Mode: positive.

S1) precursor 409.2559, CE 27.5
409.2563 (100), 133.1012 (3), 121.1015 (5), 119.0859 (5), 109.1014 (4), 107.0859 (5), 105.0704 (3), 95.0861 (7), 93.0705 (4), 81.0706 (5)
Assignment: C21H38NaO6+ fits the precursor and fragments; [M+Na]+ of C21H38O6. Structure not assigned.
Peak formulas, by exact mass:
81.0706 = C6H9+
93.0705 = C7H9+
95.0861 = C7H11+
105.0704 = C8H9+
107.0859 = C8H11+
109.1014 = C8H13+
119.0859 = C9H11+
121.1015 = C9H13+
133.1012 = C10H13+
409.2563 = precursor

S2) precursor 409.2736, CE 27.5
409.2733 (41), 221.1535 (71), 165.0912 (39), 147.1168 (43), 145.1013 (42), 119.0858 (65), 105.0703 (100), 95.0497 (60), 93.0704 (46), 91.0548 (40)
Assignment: The ion is C27H37O3+. Confidence 0.99.
Peak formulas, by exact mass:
91.0548 = C7H7+
93.0704 = C7H9+
95.0497 = C6H7O+
105.0703 = C8H9+
119.0858 = C9H11+
145.1013 = C11H13+
147.1168 = C11H15+
165.0912 = C10H13O2+
221.1535 = C14H21O2+
409.2733 = precursor

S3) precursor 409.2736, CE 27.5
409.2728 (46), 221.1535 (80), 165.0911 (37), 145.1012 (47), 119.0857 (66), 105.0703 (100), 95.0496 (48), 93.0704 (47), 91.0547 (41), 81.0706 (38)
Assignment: The ion is C27H37O3+. Class: Prenol lipids. Confidence 0.99.
Peak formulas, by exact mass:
81.0706 = C6H9+
91.0547 = C7H7+
93.0704 = C7H9+
95.0496 = C6H7O+
105.0703 = C8H9+
119.0857 = C9H11+
145.1012 = C11H13+
165.0911 = C10H13O2+
221.1535 = C14H21O2+
409.2728 = precursor

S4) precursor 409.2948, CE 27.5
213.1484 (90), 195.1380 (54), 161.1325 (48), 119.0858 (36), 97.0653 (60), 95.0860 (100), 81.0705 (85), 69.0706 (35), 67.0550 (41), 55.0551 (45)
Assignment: The ion is C24H41O5+. Confidence 0.99.
Peak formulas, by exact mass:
55.0551 = C4H7+
67.0550 = C5H7+
69.0706 = C5H9+
81.0705 = C6H9+
95.0860 = C7H11+
97.0653 = C6H9O+
119.0858 = C9H11+
161.1325 = C12H17+
195.1380 = C12H19O2+
213.1484 = C12H21O3+

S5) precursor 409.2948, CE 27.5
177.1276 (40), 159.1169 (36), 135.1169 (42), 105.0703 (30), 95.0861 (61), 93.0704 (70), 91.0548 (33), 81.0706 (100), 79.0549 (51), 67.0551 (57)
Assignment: The ion is C24H41O5+. Confidence 0.99.
Peak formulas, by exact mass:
67.0551 = C5H7+
79.0549 = C6H7+
81.0706 = C6H9+
91.0548 = C7H7+
93.0704 = C7H9+
95.0861 = C7H11+
105.0703 = C8H9+
135.1169 = C10H15+
159.1169 = C12H15+
177.1276 = C12H17O+

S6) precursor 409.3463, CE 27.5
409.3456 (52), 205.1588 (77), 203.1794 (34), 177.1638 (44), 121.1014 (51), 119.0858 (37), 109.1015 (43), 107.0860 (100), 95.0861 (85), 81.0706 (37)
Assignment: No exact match. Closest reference: Dipterocarpol, CC(C)=CCCC(C)(O)C1CCC2(C)C1CCC1C3(C)CCC(=O)C(C)(C)C3CCC12C ([M+H-H2O]+ 425.3778), shifted by -16.0313 (-CH4). (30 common, 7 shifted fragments) That gives C29H45O+. The link is tentative.
Peak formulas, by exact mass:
81.0706 = C6H9+
95.0861 = C7H11+
107.0860 = C8H11+
109.1015 = C8H13+
119.0858 = C9H11+
121.1014 = C9H13+
177.1638 = C13H21+
203.1794 = C15H23+
205.1588 = C14H21O+
409.3456 = precursor

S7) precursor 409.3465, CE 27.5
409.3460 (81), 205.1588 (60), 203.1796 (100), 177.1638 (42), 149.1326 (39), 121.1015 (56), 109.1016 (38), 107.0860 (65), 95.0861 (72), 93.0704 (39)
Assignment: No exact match. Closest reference: Katonic acid, CC1(C(=O)O)CCC2(C)CCC3(C)C(=CCC4C5(C)CCC(O)C(C)(C)C5CCC43C)C2C1 ([M+H-H2O]+ 439.3571), shifted by -30.0106 (-CH2O). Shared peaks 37, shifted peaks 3. That gives C29H45O+.
Peak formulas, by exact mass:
93.0704 = C7H9+
95.0861 = C7H11+
107.0860 = C8H11+
109.1016 = C8H13+
121.1015 = C9H13+
149.1326 = C11H17+
177.1638 = C13H21+
203.1796 = C15H23+
205.1588 = C14H21O+
409.3460 = precursor

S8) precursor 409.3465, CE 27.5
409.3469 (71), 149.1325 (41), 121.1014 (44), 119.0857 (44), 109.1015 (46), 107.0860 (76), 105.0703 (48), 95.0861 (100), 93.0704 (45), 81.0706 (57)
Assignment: The ion is C29H45O+. Confidence 1.00.
Peak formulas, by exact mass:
81.0706 = C6H9+
93.0704 = C7H9+
95.0861 = C7H11+
105.0703 = C8H9+
107.0860 = C8H11+
109.1015 = C8H13+
119.0857 = C9H11+
121.1014 = C9H13+
149.1325 = C11H17+
409.3469 = precursor

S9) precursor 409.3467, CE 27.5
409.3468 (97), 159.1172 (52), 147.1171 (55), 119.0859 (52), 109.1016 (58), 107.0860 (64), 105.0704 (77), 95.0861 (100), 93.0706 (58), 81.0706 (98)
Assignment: The ion is C29H45O+. Confidence 0.99.
Peak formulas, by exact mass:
81.0706 = C6H9+
93.0706 = C7H9+
95.0861 = C7H11+
105.0704 = C8H9+
107.0860 = C8H11+
109.1016 = C8H13+
119.0859 = C9H11+
147.1171 = C11H15+
159.1172 = C12H15+
409.3468 = precursor

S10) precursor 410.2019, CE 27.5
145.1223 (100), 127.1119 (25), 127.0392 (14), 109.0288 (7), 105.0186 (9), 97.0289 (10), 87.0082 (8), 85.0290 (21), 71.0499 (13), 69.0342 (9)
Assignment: Likely formula C17H28O10 ([M+NH4]+, ion C17H32NO10+). Class: Saccharolipids. Confidence 0.97.
Peak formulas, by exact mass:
69.0342 = C4H5O+
71.0499 = C4H7O+
85.0290 = C4H5O2+
87.0082 = C3H3O3+
97.0289 = C5H5O2+
105.0186 = C3H5O4+
109.0288 = C6H5O2+
127.0392 = C6H7O3+
127.1119 = C8H15O+
145.1223 = C8H17O2+
Candidates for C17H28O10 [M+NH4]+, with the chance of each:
CCCCCC(=O)CCOC1OC(COC(=O)CC(=O)O)C(O)C(O)C1O (in silico) (0.21)
something else (0.79)

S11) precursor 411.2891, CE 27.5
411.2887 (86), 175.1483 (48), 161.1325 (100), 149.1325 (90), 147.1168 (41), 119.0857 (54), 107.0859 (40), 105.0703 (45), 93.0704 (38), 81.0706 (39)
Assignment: The ion is C27H39O3+. Confidence 1.00.
Peak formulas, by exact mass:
81.0706 = C6H9+
93.0704 = C7H9+
105.0703 = C8H9+
107.0859 = C8H11+
119.0857 = C9H11+
147.1168 = C11H15+
149.1325 = C11H17+
161.1325 = C12H17+
175.1483 = C13H19+
411.2887 = precursor

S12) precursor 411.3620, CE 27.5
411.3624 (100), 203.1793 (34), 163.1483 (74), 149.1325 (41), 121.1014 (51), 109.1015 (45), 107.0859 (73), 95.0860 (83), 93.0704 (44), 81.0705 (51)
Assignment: Level 3: related to the [M+H-H2O]+ ion of Katonic acid methyl ester, COC(=O)C1(C)CCC2(C)CCC3(C)C(=CCC4C5(C)CCC(O)C(C)(C)C5CCC43C)C2C1, with -C2H2O (-42.0106 Da). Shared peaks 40, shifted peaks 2. Ion formula C29H47O+.
Peak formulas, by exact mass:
81.0705 = C6H9+
93.0704 = C7H9+
95.0860 = C7H11+
107.0859 = C8H11+
109.1015 = C8H13+
121.1014 = C9H13+
149.1325 = C11H17+
163.1483 = C12H19+
203.1793 = C15H23+
411.3624 = precursor

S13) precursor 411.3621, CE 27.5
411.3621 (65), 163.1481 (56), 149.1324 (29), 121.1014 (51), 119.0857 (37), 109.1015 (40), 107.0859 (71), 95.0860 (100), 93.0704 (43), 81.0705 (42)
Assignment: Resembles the [M+H-H2O]+ spectrum of Katonic acid methyl ester (COC(=O)C1(C)CCC2(C)CCC3(C)C(=CCC4C5(C)CCC(O)C(C)(C)C5CCC43C)C2C1, m/z 453.3727); the precursor differs by -C2H2O. (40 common, 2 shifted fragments) Ion formula C29H47O+.
Peak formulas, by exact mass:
81.0705 = C6H9+
93.0704 = C7H9+
95.0860 = C7H11+
107.0859 = C8H11+
109.1015 = C8H13+
119.0857 = C9H11+
121.1014 = C9H13+
149.1324 = C11H17+
163.1481 = C12H19+
411.3621 = precursor

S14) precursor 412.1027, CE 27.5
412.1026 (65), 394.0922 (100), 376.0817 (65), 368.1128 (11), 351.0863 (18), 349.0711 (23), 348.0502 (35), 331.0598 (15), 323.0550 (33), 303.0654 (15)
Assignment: Likely formula C21H17NO8 ([M+H]+, ion C21H18NO8+). Confidence 0.76.
Peak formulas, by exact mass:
303.0654 = C19H11O4+
323.0550 = C18H11O6+ loss of C3H7NO2
348.0502 = C19H10NO6+ loss of C2H8O2
349.0711 = C20H13O6+ loss of CH5NO2
351.0863 = C20H15O6+ loss of CH3NO2
368.1128 = C20H18NO6+ loss of CO2
376.0817 = C21H14NO6+ loss of 2 H2O
394.0922 = C21H16NO7+ loss of H2O
412.1026 = precursor

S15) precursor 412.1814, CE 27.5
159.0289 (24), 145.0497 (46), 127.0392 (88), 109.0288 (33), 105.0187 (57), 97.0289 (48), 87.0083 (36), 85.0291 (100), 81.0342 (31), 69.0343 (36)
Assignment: Likely formula C16H26O11 ([M+NH4]+, ion C16H30NO11+). Confidence 0.97.
Peak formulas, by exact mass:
69.0343 = C4H5O+
81.0342 = C5H5O+
85.0291 = C4H5O2+
87.0083 = C3H3O3+
97.0289 = C5H5O2+
105.0187 = C3H5O4+
109.0288 = C6H5O2+
127.0392 = C6H7O3+
145.0497 = C6H9O4+
159.0289 = C6H7O5+

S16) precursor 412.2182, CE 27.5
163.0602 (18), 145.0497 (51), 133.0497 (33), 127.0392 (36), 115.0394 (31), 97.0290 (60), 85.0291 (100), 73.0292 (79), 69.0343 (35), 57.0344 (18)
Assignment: [M+NH4]+ of C17H30O10: 3-Hexenylvicianoside, CCC=CCCOC1OC(COC2OCC(O)C(O)C2O)C(O)C(O)C1O, or an isomer much like it. Class: Fatty Acyls. Confidence 0.95.
Peak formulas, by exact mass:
57.0344 = C3H5O+
69.0343 = C4H5O+
73.0292 = C3H5O2+
85.0291 = C4H5O2+
97.0290 = C5H5O2+
115.0394 = C5H7O3+
127.0392 = C6H7O3+
133.0497 = C5H9O4+
145.0497 = C6H9O4+
163.0602 = C6H11O5+
Candidates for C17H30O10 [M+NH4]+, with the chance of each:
3-Hexenylvicianoside, CCC=CCCOC1OC(COC2OCC(O)C(O)C2O)C(O)C(O)C1O (0.20)
something else (0.80)

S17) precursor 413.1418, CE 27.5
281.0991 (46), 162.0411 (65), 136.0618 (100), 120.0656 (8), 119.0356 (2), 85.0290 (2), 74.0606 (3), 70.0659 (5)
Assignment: Putatively N6-Threonylcarbamoyladenosine (C15H20N6O8, [M+H]+): CC(O)C(NC(=O)Nc1ncnc2c1ncn2C1OC(CO)C(O)C1O)C(=O)O. Class: Nucleosides, nucleotides, and analogues / Purine nucleosides. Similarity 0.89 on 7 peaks.
Peak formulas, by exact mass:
74.0606 = C3H8NO+
85.0290 = C4H5O2+
119.0356 = C5H3N4+
120.0656 = C4H10NO3+
136.0618 = C5H6N5+ protonated adenine
162.0411 = C6H4N5O+

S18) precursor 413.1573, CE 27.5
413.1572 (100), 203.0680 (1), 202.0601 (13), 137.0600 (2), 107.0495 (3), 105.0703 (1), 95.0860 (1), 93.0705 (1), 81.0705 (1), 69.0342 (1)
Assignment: Likely formula C21H26O7 ([M+Na]+, ion C21H26NaO7+). Confidence 0.95.
Peak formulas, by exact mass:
69.0342 = C4H5O+
81.0705 = C6H9+
93.0705 = C7H9+
95.0860 = C7H11+
105.0703 = C8H9+
107.0495 = C7H7O+
137.0600 = C8H9O2+
202.0601 = C10H11NaO3+•
203.0680 = C10H12NaO3+
413.1572 = precursor

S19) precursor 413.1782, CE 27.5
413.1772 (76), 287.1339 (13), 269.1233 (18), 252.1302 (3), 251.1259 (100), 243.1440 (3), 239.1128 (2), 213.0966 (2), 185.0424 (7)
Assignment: Likely formula C18H30O9 ([M+Na]+, ion C18H30NaO9+). Class: Fatty Acyls. Confidence 0.96.
Peak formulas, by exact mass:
185.0424 = C6H10NaO5+
251.1259 = C12H20NaO4+
269.1233 = C10H21O8+
287.1339 = C10H23O9+
413.1772 = precursor

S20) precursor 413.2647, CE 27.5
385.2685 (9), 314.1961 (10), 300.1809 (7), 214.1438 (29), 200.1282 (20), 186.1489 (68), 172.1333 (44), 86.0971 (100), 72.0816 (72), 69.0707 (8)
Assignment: Likely formula C21H36N2O6 ([M+H]+, ion C21H37N2O6+). Class: Peptidomimetics. Confidence 0.91.
Peak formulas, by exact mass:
69.0707 = C5H9+
72.0816 = C4H10N+
86.0971 = C5H12N+
172.1333 = C9H18NO2+
186.1489 = C10H20NO2+
200.1282 = C10H18NO3+
214.1438 = C11H20NO3+
300.1809 = C15H26NO5+
314.1961 = C16H28NO5+ loss of C5H9NO
Candidates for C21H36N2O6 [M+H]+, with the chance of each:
CCC(C)C1NC(=O)C(C(C)C)OC(=O)C(C(C)C)NC(=O)C(C(C)C)OC1=O (in silico) (0.12)
CC(C)CC1NC(=O)C(C(C)C)OC(=O)C(C(C)C)NC(=O)C(C(C)C)OC1=O (in silico) (0.03)
something else (0.85)

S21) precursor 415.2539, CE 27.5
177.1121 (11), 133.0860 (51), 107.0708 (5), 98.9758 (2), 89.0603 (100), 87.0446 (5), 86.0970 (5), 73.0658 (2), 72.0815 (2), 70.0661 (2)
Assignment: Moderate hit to Nonaethylene glycol, OCCOCCOCCOCCOCCOCCOCCOCCOCCO; C18H38O10 as [M+H]+. The formula is firmer than the structure. (Organic oxygen compounds / Organooxygen compounds). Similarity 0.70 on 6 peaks.
Peak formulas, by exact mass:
87.0446 = C4H7O2+
89.0603 = C4H9O2+
107.0708 = C4H11O3+
133.0860 = C6H13O3+
177.1121 = C8H17O4+

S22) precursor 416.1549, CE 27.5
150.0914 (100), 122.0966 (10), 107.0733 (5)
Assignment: The ion is best explained as C18H26NO10+.
Peak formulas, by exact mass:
150.0914 = C9H12NO+

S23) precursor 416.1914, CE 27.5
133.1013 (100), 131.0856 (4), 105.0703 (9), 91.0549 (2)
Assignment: Likely formula C19H26O9 ([M+NH4]+, ion C19H30NO9+). Confidence 0.98.
Peak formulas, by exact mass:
105.0703 = C8H9+
133.1013 = C10H13+
Candidates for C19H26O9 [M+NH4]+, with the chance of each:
CC(C)c1ccc(COC2OC(COC(=O)CC(=O)O)C(O)C(O)C2O)cc1 (in silico) (0.16)
something else (0.84)

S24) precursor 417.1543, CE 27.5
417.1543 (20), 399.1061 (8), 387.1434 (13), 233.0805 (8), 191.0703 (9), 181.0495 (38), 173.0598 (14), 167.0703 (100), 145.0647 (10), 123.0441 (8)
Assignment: The ion is C22H25O8+. Confidence 0.99.
Peak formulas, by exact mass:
123.0441 = C7H7O2+
145.0647 = C10H9O+
167.0703 = C9H11O3+
173.0598 = C11H9O2+
181.0495 = C9H9O4+
191.0703 = C11H11O3+
233.0805 = C13H13O4+
417.1543 = precursor
Candidates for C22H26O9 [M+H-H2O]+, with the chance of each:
Ciwujiatone, COc1cc(C(=O)C2COC(c3cc(OC)c(O)c(OC)c3)C2CO)cc(OC)c1O (0.34)
something else (0.66)

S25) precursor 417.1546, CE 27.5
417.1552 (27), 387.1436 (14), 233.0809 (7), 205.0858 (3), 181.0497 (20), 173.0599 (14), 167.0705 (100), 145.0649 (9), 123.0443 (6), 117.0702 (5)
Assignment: The ion is C22H25O8+. Class: Furanoid lignans. Confidence 0.99.
Peak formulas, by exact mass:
117.0702 = C9H9+
123.0443 = C7H7O2+
145.0649 = C10H9O+
167.0705 = C9H11O3+
173.0599 = C11H9O2+
181.0497 = C9H9O4+
233.0809 = C13H13O4+
387.1436 = C21H23O7+ loss of CH2O
417.1552 = precursor
Candidates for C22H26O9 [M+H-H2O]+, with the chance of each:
Ciwujiatone, COc1cc(C(=O)C2COC(c3cc(OC)c(O)c(OC)c3)C2CO)cc(OC)c1O (0.34)
something else (0.66)

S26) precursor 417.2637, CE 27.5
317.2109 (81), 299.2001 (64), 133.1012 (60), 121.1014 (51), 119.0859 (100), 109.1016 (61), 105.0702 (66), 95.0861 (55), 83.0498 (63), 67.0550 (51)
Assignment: The ion is C25H37O5+. Class: Prenol lipids. Confidence 1.00.
Peak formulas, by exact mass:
67.0550 = C5H7+
83.0498 = C5H7O+
95.0861 = C7H11+
105.0702 = C8H9+
109.1016 = C8H13+
119.0859 = C9H11+
121.1014 = C9H13+
133.1012 = C10H13+
317.2109 = C20H29O3+

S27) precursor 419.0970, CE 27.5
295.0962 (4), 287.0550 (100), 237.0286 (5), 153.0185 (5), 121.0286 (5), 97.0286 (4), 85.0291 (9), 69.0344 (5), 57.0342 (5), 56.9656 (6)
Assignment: The ion is C20H19O10+. Class: Flavonoids. Confidence 1.00.
Peak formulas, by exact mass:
57.0342 = C3H5O+
69.0344 = C4H5O+
85.0291 = C4H5O2+
121.0286 = C7H5O2+
153.0185 = C7H5O4+
287.0550 = C15H11O6+
295.0962 = C18H15O4+

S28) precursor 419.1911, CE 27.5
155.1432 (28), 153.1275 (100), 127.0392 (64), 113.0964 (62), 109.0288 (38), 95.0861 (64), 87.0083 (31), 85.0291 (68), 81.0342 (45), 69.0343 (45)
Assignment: The ion is C19H31O10+. Confidence 0.98.
Peak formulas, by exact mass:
69.0343 = C4H5O+
81.0342 = C5H5O+
85.0291 = C4H5O2+
87.0083 = C3H3O3+
95.0861 = C7H11+
109.0288 = C6H5O2+
113.0964 = C7H13O+
127.0392 = C6H7O3+
153.1275 = C10H17O+
155.1432 = C10H19O+

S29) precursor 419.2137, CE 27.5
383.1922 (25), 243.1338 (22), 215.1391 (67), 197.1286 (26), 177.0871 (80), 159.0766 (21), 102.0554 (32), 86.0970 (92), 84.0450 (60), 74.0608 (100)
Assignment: Likely formula C17H30N4O8 ([M+H]+, ion C17H31N4O8+). Class: Polypeptides. Confidence 0.95.
Peak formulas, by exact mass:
74.0608 = C3H8NO+
84.0450 = C4H6NO+
86.0970 = C5H12N+
102.0554 = C4H8NO2+
159.0766 = C6H11N2O3+
177.0871 = C6H13N2O4+
197.1286 = C10H17N2O2+
215.1391 = C10H19N2O3+
243.1338 = C11H19N2O4+

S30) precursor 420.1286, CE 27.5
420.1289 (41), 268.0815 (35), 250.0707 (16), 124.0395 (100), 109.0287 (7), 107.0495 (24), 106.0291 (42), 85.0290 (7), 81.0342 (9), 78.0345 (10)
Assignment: Likely formula C20H21NO9 ([M+H]+, ion C20H22NO9+). Class: Organooxygen compounds. Confidence 0.95.
Peak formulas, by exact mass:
78.0345 = C5H4N+
81.0342 = C5H5O+
85.0290 = C4H5O2+
106.0291 = C6H4NO+
107.0495 = C7H7O+
109.0287 = C6H5O2+
124.0395 = C6H6NO2+
250.0707 = C12H12NO5+
268.0815 = C12H14NO6+
420.1289 = precursor
Candidates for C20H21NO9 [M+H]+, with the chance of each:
O=C(O)Cc1ccc(OC2OC(COC(=O)c3cccnc3)C(O)C(O)C2O)cc1 (in silico) (0.09)
O=C(OCC1OC(OC(C(=O)O)c2ccccc2)C(O)C(O)C1O)c1cccnc1 (in silico) (0.04)
something else (0.87)

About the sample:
Organism listed for the study: Taraxacum mongolicum
Acquired on: Q Exactive
Study: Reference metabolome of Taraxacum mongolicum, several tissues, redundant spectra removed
